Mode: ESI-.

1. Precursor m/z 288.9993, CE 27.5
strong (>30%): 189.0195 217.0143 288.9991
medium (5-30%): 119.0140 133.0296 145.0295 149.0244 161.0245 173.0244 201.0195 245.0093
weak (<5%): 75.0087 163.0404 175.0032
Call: Likely formula C13H6O8 ([M-H]-, ion C13H5O8-). Confidence 0.99.

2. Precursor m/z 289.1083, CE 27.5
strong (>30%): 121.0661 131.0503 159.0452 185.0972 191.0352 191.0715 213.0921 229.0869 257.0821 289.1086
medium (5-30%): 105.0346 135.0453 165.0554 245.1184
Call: Ion formula C16H17O5-; adduct and structure open. Confidence 0.99.
Annotated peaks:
  289.1086 precursor
  257.0821 C15H13O4- loss of CH4O
  245.1184 C15H17O3- loss of CO2
  229.0869 C14H13O3- loss of C2H4O2
  213.0921 C14H13O2- loss of C2H4O3
  191.0715 C11H11O3- loss of C5H6O2
  191.0352 C10H7O4- loss of C6H10O
  185.0972 C13H13O- loss of C3H4O4
  165.0554 C9H9O3- loss of C7H8O2
  159.0452 C10H7O2- loss of C6H10O3
  135.0453 C8H7O2- loss of C8H10O3
  131.0503 C9H7O- loss of C7H10O4
  121.0661 C8H9O- loss of C8H8O4
  105.0346 C7H5O- loss of C9H12O4

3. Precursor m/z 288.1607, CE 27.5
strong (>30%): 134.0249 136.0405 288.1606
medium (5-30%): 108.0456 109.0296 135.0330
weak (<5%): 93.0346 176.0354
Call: Likely formula C17H23NO3 ([M-H]-, ion C17H22NO3-). Confidence 0.97.
Annotated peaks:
  288.1606 precursor
  176.0354 C9H6NO3- loss of C8H16
  136.0405 C7H6NO2- loss of C10H16O
  135.0330 C7H5NO2-•
  134.0249 C7H4NO2- loss of C10H18O
  109.0296 C6H5O2- loss of C11H17NO
  108.0456 C6H6NO- loss of C11H16O2
  93.0346 C6H5O- loss of C11H17NO2

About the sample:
Study organism: Nephrolepis auriculata
Mass spectrometer: Q Exactive
Dataset: Reference metabolome of Nephrolepis auriculata, several tissues, redundant spectra removed
